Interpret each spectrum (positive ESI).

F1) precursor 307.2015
(55.055 10) = C4H7+
(83.086 5) = C6H11+
(108.081 4) = C7H10N+ (loss of C10H17NO3)
(122.097 43) = C8H12N+ (loss of C9H15NO3)
(126.092 5) = C7H12NO+ (loss of C10H15NO2)
(164.107 9) = C10H14NO+ (loss of C7H13NO2)
(182.118 100) = C10H16NO2+ (loss of C7H11NO)
(247.181 21) = C15H23N2O+ (loss of C2H4O2)
(289.191 5) = C17H25N2O2+ (loss of H2O)
(307.202 60) = C17H27N2O3+ (precursor)
Call: Ion formula probably C17H27N2O3+. Estimated probability 0.51. Observed at 3.3 min.

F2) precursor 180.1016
(79.055 1) = C6H7+ (loss of C4H7NO2)
(91.055 1)
(106.065 4) = C7H8N+ (loss of C3H6O2)
(107.073 2)
(110.097 2) = C7H12N+ (loss of C3H2O2)
(120.081 20) = C8H10N+ (loss of C2H4O2)
(121.089 17) = C8H11N+•
(134.096 2) = C9H12N+ (loss of CH2O2)
(136.112 2) = C9H14N+ (loss of CO2)
(138.091 7) = C8H12NO+ (loss of C2H2O)
(162.091 2) = C10H12NO+ (loss of H2O)
(180.102 100) = C10H14NO2+ (precursor)
Call: Ion formula C10H14NO2+; adduct and structure open. Likely class: Pyridines and derivatives. Estimated probability 1.00. Observed at 3.3 min.

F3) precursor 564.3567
(87.045 8) = C4H7O2+
(89.060 62) = C4H9O2+
(133.086 40) = C6H13O3+
(177.112 7) = C8H17O4+
(300.314 2)
(547.331 18) = C24H51O13+ (loss of NH3)
(564.360 100) = C24H54NO13+ (precursor)
Call: Tentative: dodecaethylene glycol (C24H50O13, [M+NH4]+), OCCOCCOCCOCCOCCOCCOCCOCCOCCOCCOCCOCCO, or a close isomer. Belongs to Organic oxygen compounds > Organooxygen compounds. Observed at 3.3 min.

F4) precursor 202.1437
(69.071 3)
(71.050 10) = C4H7O+ (loss of C6H13NO2)
(72.081 13) = C4H10N+ (loss of C6H10O3)
(86.097 100) = C5H12N+ (loss of C5H8O3)
(118.087 11) = C5H12NO2+ (loss of C5H8O)
(132.102 62) = C6H14NO2+ (loss of C4H6O)
(156.138 24) = C9H18NO+ (loss of CH2O2)
Call: Likely formula C10H19NO3 ([M+H]+, ion C10H20NO3+). Likely class: Carboxylic acids and derivatives. Estimated probability 0.96. Observed at 3.4 min.

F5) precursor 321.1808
(55.019 3)
(55.055 38) = C4H7+
(79.055 5) = C6H7+
(81.071 4) = C6H9+
(83.086 19) = C6H11+
(91.055 3)
(93.058 5)
(108.081 91) = C7H10N+
(122.097 5) = C8H12N+ (loss of C9H13NO4)
(126.092 28) = C7H12NO+ (loss of C10H13NO3)
(134.096 3)
(136.076 33) = C8H10NO+ (loss of C9H15NO3)
(136.112 4)
(150.091 56) = C9H12NO+ (loss of C8H13NO3)
(168.102 100) = C9H14NO2+ (loss of C8H11NO2)
(178.086 56) = C10H12NO2+ (loss of C7H13NO2)
(196.097 35) = C10H14NO3+ (loss of C7H11NO)
(196.132 9) = C11H18NO2+ (loss of C6H7NO2)
(233.165 5) = C14H21N2O+ (loss of C3H4O3)
(261.160 6) = C15H21N2O2+ (loss of C2H4O2)
(275.175 47) = C16H23N2O2+ (loss of CH2O2)
(285.160 4) = C17H21N2O2+ (loss of 2 H2O)
(293.186 19) = C16H25N2O3+ (loss of CO)
(303.170 81) = C17H23N2O3+ (loss of H2O)
(321.181 97) = C17H25N2O4+ (precursor)
Call: Likely formula C17H24N2O4 ([M+H]+, ion C17H25N2O4+). Estimated probability 0.91. Observed at 3.5 min.

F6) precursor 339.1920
(55.055 10) = C4H7+
(79.055 3)
(81.071 3)
(83.086 3)
(91.055 6) = C7H7+
(93.070 4)
(95.050 3)
(108.081 3)
(120.081 3)
(126.092 7) = C7H12NO+
(136.076 42) = C8H10NO+
(164.071 46) = C9H10NO2+ (loss of C8H17NO3)
(180.102 20) = C10H14NO2+ (loss of C7H13NO3)
(182.081 100) = C9H12NO3+ (loss of C8H15NO2)
(196.097 15) = C10H14NO3+ (loss of C7H13NO2)
(214.107 27) = C10H16NO4+ (loss of C7H11NO)
(339.191 15) = C17H27N2O5+ (precursor)
Call: Ion formula C17H27N2O5+; adduct and structure open. This ion alone may not settle the call. Estimated probability 0.98. Observed at 3.5 min.

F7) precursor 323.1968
(55.055 7) = C4H7+
(83.086 3)
(108.081 19) = C7H10N+
(120.081 10) = C8H10N+
(121.065 7) = C8H9O+
(121.089 8)
(124.076 3)
(126.092 4) = C7H12NO+ (loss of C10H15NO3)
(138.092 5) = C8H12NO+ (loss of C9H15NO3)
(166.086 7) = C9H12NO2+ (loss of C8H15NO2)
(168.102 30) = C9H14NO2+ (loss of C8H13NO2)
(180.102 100) = C10H14NO2+ (loss of C7H13NO2)
(181.086 23) = C10H13O3+ (loss of C7H14N2O)
(198.113 7) = C10H16NO3+ (loss of C7H11NO)
(245.165 7) = C15H21N2O+ (loss of C2H6O3)
(305.186 32) = C17H25N2O3+ (loss of H2O)
(323.197 14) = C17H27N2O4+ (precursor)
Call: Ion formula probably C17H27N2O4+. This ion alone may not settle the call. Estimated probability 0.90. Observed at 3.5 min.

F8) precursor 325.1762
(55.055 10) = C4H7+
(83.086 6) = C6H11+
(91.055 4) = C7H7+
(108.081 3)
(126.092 22) = C7H12NO+ (loss of C9H13NO4)
(136.076 36) = C8H10NO+ (loss of C8H15NO4)
(164.071 52) = C9H10NO2+ (loss of C7H15NO3)
(182.081 100) = C9H12NO3+ (loss of C7H13NO2)
(325.175 7) = C16H25N2O5+ (precursor)
Call: Ion formula probably C16H25N2O5+. This ion alone may not settle the call. Estimated probability 0.65. Observed at 3.6 min.

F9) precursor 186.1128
(55.055 21) = C4H7+ (loss of C5H9NO3)
(69.034 5) = C4H5O+ (loss of C5H11NO2)
(83.086 11) = C6H11+ (loss of C3H5NO3)
(98.097 5) = C6H12N+ (loss of C3H4O3)
(126.092 100) = C7H12NO+ (loss of C2H4O2)
(127.095 8)
(140.107 5) = C8H14NO+ (loss of CH2O2)
(168.102 6) = C9H14NO2+ (loss of H2O)
(186.113 96) = C9H16NO3+ (precursor)
Call: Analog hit: Levetiracetam acid | CCC(C(=O)O)N1CCCC1=O | [M+H]+ | delta +14.0157 | +CH2. Likely C9H15NO3, observed as [M+H]+. Most simply one more CH2 (methylated form or homolog), position undetermined. Treat the relationship as a lead only. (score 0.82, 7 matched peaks). Observed at 3.6 min.

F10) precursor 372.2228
(55.055 3)
(57.034 6) = C3H5O+
(59.050 16) = C3H7O+
(81.034 7) = C5H5O+
(85.029 17) = C4H5O2+
(87.045 13) = C4H7O2+
(97.029 5) = C5H5O2+
(101.060 12) = C5H9O2+
(111.045 4)
(113.060 18) = C6H9O2+
(139.076 3)
(143.070 100) = C7H11O3+
(161.081 5) = C7H13O4+
(167.070 14) = C9H11O3+
(185.081 21) = C9H13O4+ (loss of C6H21NO5)
(201.113 4) = C10H17O4+ (loss of C5H17NO5)
(225.113 3)
(243.123 16) = C12H19O5+ (loss of C3H15NO4)
(261.134 9) = C12H21O6+ (loss of C3H13NO3)
(301.165 9) = C15H25O6+ (loss of H9NO3)
(337.186 40) = C15H29O8+ (loss of H2O + NH3)
Call: Likely formula C15H30O9 ([M+NH4]+, ion C15H34NO9+). Estimated probability 0.96. Observed at 3.6 min.
Structure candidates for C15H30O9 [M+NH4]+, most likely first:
  CC(O)COCC1OC(O)C(OCC(C)O)C(OCC(C)O)C1O, p=0.11
  CC(O)COC(C)COCC1OC(O)C(OCC(C)O)C(O)C1O, p=0.05
  not listed, p=0.84

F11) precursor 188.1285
(55.055 3) = C4H7+ (loss of C5H11NO3)
(57.034 4) = C3H5O+ (loss of C6H13NO2)
(69.071 3) = C5H9+ (loss of C4H9NO3)
(72.081 22) = C4H10N+ (loss of C5H8O3)
(86.061 5) = C4H8NO+ (loss of C5H10O2)
(86.097 77) = C5H12N+ (loss of C4H6O3)
(100.076 85) = C5H10NO+ (loss of C4H8O2)
(118.086 15) = C5H12NO2+ (loss of C4H6O)
(130.995 3)
(132.102 32) = C6H14NO2+ (loss of C3H4O)
(142.123 100) = C8H16NO+ (loss of CH2O2)
(146.060 4)
(170.118 4) = C9H16NO2+ (loss of H2O)
(188.129 23) = C9H18NO3+ (precursor)
Call: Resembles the [M+H]+ spectrum of 3-hydroxypentanoyl valine (CCC(O)CC(=O)NC(C(=O)O)C(C)C, m/z 218.1387); the precursor differs by -CH2O. So [M+H]+ of C9H17NO3. Treat the relationship as a lead only. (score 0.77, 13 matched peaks). Observed at 3.6 min.

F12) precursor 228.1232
(55.055 11) = C4H7+ (loss of C7H11NO4)
(82.066 3)
(84.082 3)
(100.077 11) = C5H10NO+ (loss of C6H8O3)
(101.061 4)
(128.071 8) = C6H10NO2+ (loss of C5H8O2)
(140.107 8) = C8H14NO+ (loss of C3H4O3)
(164.108 8) = C10H14NO+ (loss of CH2O2 + H2O)
(168.102 9) = C9H14NO2+ (loss of C2H4O2)
(182.118 18) = C10H16NO2+ (loss of CH2O2)
(192.102 10) = C11H14NO2+ (loss of 2 H2O)
(210.113 100) = C11H16NO3+ (loss of H2O)
(228.121 16) = C11H18NO4+ (precursor)
Call: Likely formula C11H17NO4 ([M+H]+, ion C11H18NO4+). Estimated probability 0.81. Observed at 3.7 min.

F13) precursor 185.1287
(55.055 25) = C4H7+ (loss of C5H10N2O2)
(83.086 24) = C6H11+ (loss of C3H6N2O2)
(126.092 100) = C7H12NO+ (loss of C2H5NO)
(168.102 8) = C9H14NO2+ (loss of NH3)
(185.129 60) = C9H17N2O2+ (precursor)
Call: Likely formula C9H16N2O2 ([M+H]+, ion C9H17N2O2+). Estimated probability 0.75. Observed at 3.7 min.

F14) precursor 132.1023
(55.055 9) = C4H7+ (loss of C2H7NO2)
(58.933 5)
(60.045 11) = C2H6NO+ (loss of C4H8O)
(62.953 5)
(73.091 5)
(77.939 5)
(77.953 7)
(78.013 6)
(86.097 100) = C5H12N+ (loss of CH2O2)
(90.092 33) = C4H12NO+ (loss of C2H2O)
(107.876 7)
(114.092 50) = C6H12NO+ (loss of H2O)
(132.102 13) = C6H14NO2+ (precursor)
Call: Likely formula C6H13NO2 ([M+H]+, ion C6H14NO2+). Estimated probability 0.82. Observed at 4.0 min.

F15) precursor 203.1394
(69.071 5) = C5H9+ (loss of C4H10N2O3)
(86.097 100) = C5H12N+ (loss of C4H7NO3)
(203.139 8) = C9H19N2O3+ (precursor)
Call: Likely formula C9H18N2O3 ([M+H]+, ion C9H19N2O3+). Likely class: Carboxylic acids and derivatives. Estimated probability 0.99. Observed at 4.5 min.
Structure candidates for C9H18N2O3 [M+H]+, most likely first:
  H-ile-ala-oh, CCC(C)C(N)C(=O)NC(C)C(=O)O, p=0.26
  not listed, p=0.74

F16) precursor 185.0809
(53.040 17) = C4H5+ (loss of C5H8O4)
(58.929 6)
(59.050 12) = C3H7O+ (loss of C6H6O3)
(69.034 23) = C4H5O+ (loss of C5H8O3)
(71.050 7) = C4H7O+ (loss of C5H6O3)
(79.055 4)
(80.923 4)
(81.034 43) = C5H5O+ (loss of C4H8O3)
(83.050 8) = C5H7O+ (loss of C4H6O3)
(84.935 4)
(85.029 8) = C4H5O2+ (loss of C5H8O2)
(87.045 18) = C4H7O2+ (loss of C5H6O2)
(89.015 4)
(97.029 48) = C5H5O2+ (loss of C4H8O2)
(97.065 5) = C6H9O+ (loss of C3H4O3)
(99.044 30) = C5H7O2+ (loss of C4H6O2)
(109.029 100) = C6H5O2+ (loss of C3H8O2)
(111.044 8) = C6H7O2+ (loss of C3H6O2)
(121.102 4)
(125.023 5) = C6H5O3+ (loss of C3H8O)
(125.071 5)
(127.039 21) = C6H7O3+ (loss of C3H6O)
(127.075 23) = C7H11O2+ (loss of C2H2O2)
(139.075 19) = C8H11O2+ (loss of CH2O2)
(154.096 5)
(167.069 5)
(167.106 5)
(185.079 32) = C9H13O4+ (precursor)
Call: Ion formula C9H13O4+; adduct and structure open. Estimated probability 1.00. Observed at 4.6 min.

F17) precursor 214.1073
(70.066 5) = C4H8N+ (loss of C6H8O4)
(82.066 3)
(86.061 9) = C4H8NO+ (loss of C6H8O3)
(98.060 3)
(110.060 3)
(124.076 4)
(126.092 4)
(136.076 3)
(136.120 13)
(152.070 3)
(154.086 9) = C8H12NO2+ (loss of C2H4O2)
(168.101 18) = C9H14NO2+ (loss of CH2O2)
(178.086 9) = C10H12NO2+ (loss of 2 H2O)
(178.105 4)
(186.106 4)
(196.097 100) = C10H14NO3+ (loss of H2O)
(196.116 13)
(196.134 9)
(214.110 34) = C10H16NO4+ (precursor)
Call: Ion formula C10H16NO4+; adduct and structure open. Estimated probability 0.95. Observed at 4.8 min.

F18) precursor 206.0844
(69.035 5) = C4H5O+ (loss of C4H11NO2S)
(70.996 4)
(77.907 3)
(77.954 3)
(78.011 4)
(86.061 100) = C4H8NO+ (loss of C4H8O2S)
(87.045 13) = C4H7O2+ (loss of C4H9NOS)
(100.076 14) = C5H10NO+ (loss of C3H6O2S)
(101.061 3)
(120.048 5) = C4H10NOS+ (loss of C4H6O2)
(146.063 4)
(147.047 4)
(160.078 4)
(162.102 5)
(170.064 5) = C8H12NOS+ (loss of 2 H2O)
(188.074 28) = C8H14NO2S+ (loss of H2O)
(206.081 31)
Call: Likely formula C8H15NO3S ([M+H]+, ion C8H16NO3S+). Estimated probability 0.77. Observed at 4.8 min.

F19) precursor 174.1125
(55.055 6) = C4H7+ (loss of C4H9NO3)
(56.050 5) = C3H6N+ (loss of C5H10O3)
(69.071 7) = C5H9+ (loss of C3H7NO3)
(82.066 3)
(86.061 4)
(100.076 100) = C5H10NO+ (loss of C3H6O2)
(110.097 6) = C7H12N+ (loss of CH2O2 + H2O)
(114.092 17) = C6H12NO+ (loss of C2H4O2)
(128.107 76) = C7H14NO+ (loss of CH2O2)
(128.143 6)
(156.102 72) = C8H14NO2+ (loss of H2O)
(174.113 32) = C8H16NO3+ (precursor)
Call: Likely formula C8H15NO3 ([M+H]+, ion C8H16NO3+). Estimated probability 0.90. Observed at 4.9 min.

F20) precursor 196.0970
(55.055 4) = C4H7+ (loss of C6H7NO3)
(59.050 2) = C3H7O+ (loss of C7H7NO2)
(70.066 2) = C4H8N+ (loss of C6H6O3)
(77.889 1)
(79.055 2) = C6H7+ (loss of C4H7NO3)
(80.050 2) = C5H6N+ (loss of C5H8O3)
(81.034 5) = C5H5O+ (loss of C5H9NO2)
(81.116 2)
(96.045 27) = C5H6NO+ (loss of C5H8O2)
(107.874 2)
(108.044 2) = C6H6NO+ (loss of C4H8O2)
(108.064 1)
(108.081 2) = C7H10N+ (loss of C3H4O3)
(109.053 2)
(122.060 1) = C7H8NO+ (loss of C3H6O2)
(136.120 2)
(150.091 7) = C9H12NO+ (loss of CH2O2)
(168.102 6) = C9H14NO2+ (loss of CO)
(178.086 12) = C10H12NO2+ (loss of H2O)
(196.097 100) = C10H14NO3+ (precursor)
Call: Ion formula C10H14NO3+; adduct and structure open. Estimated probability 0.99. Observed at 5.1 min.

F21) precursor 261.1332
(53.039 5) = C4H5+
(55.055 4) = C4H7+
(57.034 3)
(59.050 37) = C3H7O+
(69.034 17) = C4H5O+ (loss of C8H16O5)
(71.050 7) = C4H7O+ (loss of C8H14O5)
(80.883 3)
(81.034 79) = C5H5O+ (loss of C7H16O5)
(83.050 14) = C5H7O+ (loss of C7H14O5)
(87.045 42) = C4H7O2+ (loss of C8H14O4)
(97.029 94) = C5H5O2+ (loss of C7H16O4)
(99.044 34) = C5H7O2+ (loss of C7H14O4)
(109.029 10) = C6H5O2+ (loss of C6H16O4)
(111.045 37) = C6H7O2+ (loss of C6H14O4)
(127.039 22) = C6H7O3+ (loss of C6H14O3)
(139.076 9) = C8H11O2+ (loss of C4H10O4)
(143.071 9) = C7H11O3+ (loss of C5H10O3)
(145.050 7) = C6H9O4+ (loss of C6H12O2)
(157.086 11) = C8H13O3+ (loss of C4H8O3)
(167.070 14) = C9H11O3+ (loss of C3H10O3)
(185.081 88) = C9H13O4+ (loss of C3H8O2)
(261.133 100) = C12H21O6+ (precursor)
Call: Likely formula C12H20O6 ([M+H]+, ion C12H21O6+). Estimated probability 0.84. Observed at 5.1 min.

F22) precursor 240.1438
(55.055 4)
(58.929 3)
(59.050 32) = C3H7O+ (loss of C6H15NO5)
(60.958 3)
(61.029 6) = C2H5O2+ (loss of C7H17NO4)
(73.066 3)
(77.893 4)
(77.950 3)
(77.959 3)
(77.996 3)
(78.011 3)
(82.066 3)
(83.050 5) = C5H7O+ (loss of C4H15NO5)
(101.060 55) = C5H9O2+ (loss of C4H13NO4)
(107.870 4)
(108.045 11) = C6H6NO+ (loss of C3H16O5)
(117.091 5) = C6H13O2+ (loss of C3H9NO4)
(126.055 10) = C6H8NO2+ (loss of C3H14O4)
(134.096 3)
(147.065 100) = C6H11O4+ (loss of C3H11NO2)
(150.056 4)
(177.112 4) = C8H17O4+ (loss of CH5NO2)
(180.102 13)
(205.098 3)
(222.112 5)
(223.081 4)
(223.115 27)
Call: Ion formula probably C9H22NO6+. Estimated probability 0.83. Observed at 5.2 min.

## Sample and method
Sample origin: Homo sapiens
Instrument: Thermo Q Exactive HF hybrid Orbitrap
Preparation in this study: Stool polar metabolite extraction at 10 mg/mL; HILIC (SeQuant ZIC-pHILIC) LC-MS/MS on Thermo Q Exactive HF with data-dependent acquisition.
Run details: material: feces; clinical group: peanut allergic; allergic infant: Allergic 8 yrs; chromatography: HILIC; SeQuant ZIC-pHILIC (150 x 2.1 mm,5um)
Project: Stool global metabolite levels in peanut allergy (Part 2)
